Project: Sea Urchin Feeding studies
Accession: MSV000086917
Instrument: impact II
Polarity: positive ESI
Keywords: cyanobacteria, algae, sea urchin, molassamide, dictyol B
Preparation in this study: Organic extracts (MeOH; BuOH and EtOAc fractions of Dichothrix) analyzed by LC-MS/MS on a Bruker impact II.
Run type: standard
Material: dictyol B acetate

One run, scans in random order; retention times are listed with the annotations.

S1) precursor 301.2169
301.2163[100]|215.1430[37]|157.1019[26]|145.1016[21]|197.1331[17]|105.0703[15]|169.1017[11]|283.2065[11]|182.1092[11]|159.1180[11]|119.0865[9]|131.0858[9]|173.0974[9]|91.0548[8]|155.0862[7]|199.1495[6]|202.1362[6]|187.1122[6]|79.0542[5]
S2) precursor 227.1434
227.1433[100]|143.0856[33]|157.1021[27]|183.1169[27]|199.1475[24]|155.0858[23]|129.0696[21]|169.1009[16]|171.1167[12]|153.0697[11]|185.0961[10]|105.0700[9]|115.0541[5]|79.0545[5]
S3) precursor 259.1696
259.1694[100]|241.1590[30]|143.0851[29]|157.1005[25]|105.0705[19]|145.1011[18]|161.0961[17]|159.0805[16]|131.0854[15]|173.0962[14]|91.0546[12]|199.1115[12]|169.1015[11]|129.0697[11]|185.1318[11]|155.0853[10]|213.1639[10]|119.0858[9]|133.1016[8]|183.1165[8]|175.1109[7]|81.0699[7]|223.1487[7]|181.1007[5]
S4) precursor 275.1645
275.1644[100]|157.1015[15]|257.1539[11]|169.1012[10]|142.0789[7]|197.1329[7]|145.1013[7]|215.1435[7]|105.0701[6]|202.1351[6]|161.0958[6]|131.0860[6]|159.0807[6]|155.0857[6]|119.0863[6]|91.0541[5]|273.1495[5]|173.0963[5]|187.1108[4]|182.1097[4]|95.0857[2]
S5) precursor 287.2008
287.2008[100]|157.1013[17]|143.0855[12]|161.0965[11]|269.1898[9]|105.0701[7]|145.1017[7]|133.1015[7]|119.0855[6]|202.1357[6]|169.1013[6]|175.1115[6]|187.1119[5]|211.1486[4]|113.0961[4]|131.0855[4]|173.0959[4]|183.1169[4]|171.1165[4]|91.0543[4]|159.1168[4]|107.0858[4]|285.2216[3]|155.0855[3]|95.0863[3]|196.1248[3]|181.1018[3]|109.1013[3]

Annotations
S1 (301.2169): Composition C20H29O2+; not identified further. (p = 1.00). Observed at 5.1 min.
Peak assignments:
  m/z 79.0542 C6H7+
  m/z 91.0548 C7H7+
  m/z 105.0703 C8H9+ (loss of C12H20O2)
  m/z 182.1092 C14H14+•
  m/z 187.1122 C13H15O+ (loss of C7H14O)
  m/z 215.1430 C15H19O+ (loss of C5H10O)
  m/z 283.2065 C20H27O+ (loss of H2O)
  m/z 301.2163 C20H29O2+ precursor
S2 (227.1434): Composition C16H19O+; not identified further. (p = 1.00). Observed at 7.6 min.
Peak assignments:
  m/z 79.0545 C6H7+ (loss of C10H12O)
  m/z 105.0700 C8H9+ (loss of C8H10O)
  m/z 115.0541 C9H7+ (loss of C7H12O)
  m/z 129.0696 C10H9+ (loss of C6H10O)
  m/z 153.0697 C12H9+ (loss of C4H10O)
  m/z 185.0961 C13H13O+ (loss of C3H6)
  m/z 199.1475 C15H19+ (loss of CO)
  m/z 227.1433 C16H19O+ precursor
S3 (259.1696): Composition C17H23O2+; not identified further. Observed at 7.1 min.
Peak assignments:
  m/z 81.0699 C6H9+ (loss of C11H14O2)
  m/z 91.0546 C7H7+ (loss of C10H16O2)
  m/z 105.0705 C8H9+ (loss of C9H14O2)
  m/z 119.0858 C9H11+ (loss of C8H12O2)
  m/z 129.0697 C10H9+ (loss of C7H14O2)
  m/z 133.1016 C10H13+ (loss of C7H10O2)
  m/z 159.0805 C11H11O+ (loss of C6H12O)
  m/z 173.0962 C12H13O+ (loss of C5H10O)
  m/z 175.1109 C12H15O+ (loss of C5H8O)
  m/z 181.1007 C14H13+ (loss of C3H10O2)
  m/z 199.1115 C14H15O+ (loss of C3H8O)
  m/z 213.1639 C16H21+ (loss of CH2O2)
  m/z 223.1487 C17H19+ (loss of 2 H2O)
  m/z 241.1590 C17H21O+ (loss of H2O)
  m/z 259.1694 C17H23O2+ precursor
S4 (275.1645): Tentative composition C17H23O3+. Observed at 6.4 min.
Peak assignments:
  m/z 91.0541 C7H7+ (loss of C10H16O3)
  m/z 95.0857 C7H11+ (loss of C10H12O3)
  m/z 105.0701 C8H9+ (loss of C9H14O3)
  m/z 159.0807 C11H11O+ (loss of C6H12O2)
  m/z 173.0963 C12H13O+ (loss of C5H10O2)
  m/z 187.1108 C13H15O+ (loss of C4H8O2)
  m/z 202.1351 C14H18O+•
  m/z 215.1435 C15H19O+ (loss of C2H4O2)
  m/z 257.1539 C17H21O2+ (loss of H2O)
  m/z 275.1644 C17H23O3+ precursor
S5 (287.2008): Composition C19H27O2+; not identified further. Observed at 7.5 min.
Peak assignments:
  m/z 91.0543 C7H7+ (loss of C12H20O2)
  m/z 95.0863 C7H11+ (loss of C12H16O2)
  m/z 105.0701 C8H9+ (loss of C11H18O2)
  m/z 107.0858 C8H11+ (loss of C11H16O2)
  m/z 109.1013 C8H13+ (loss of C11H14O2)
  m/z 113.0961 C7H13O+ (loss of C12H14O)
  m/z 119.0855 C9H11+ (loss of C10H16O2)
  m/z 133.1015 C10H13+ (loss of C9H14O2)
  m/z 159.1168 C12H15+ (loss of C7H12O2)
  m/z 173.0959 C12H13O+ (loss of C7H14O)
  m/z 175.1115 C12H15O+ (loss of C7H12O)
  m/z 187.1119 C13H15O+ (loss of C6H12O)
  m/z 196.1248 C15H16+•
  m/z 202.1357 C14H18O+•
  m/z 211.1486 C16H19+ (loss of C3H8O2)
  m/z 269.1898 C19H25O+ (loss of H2O)
  m/z 287.2008 C19H27O2+ precursor
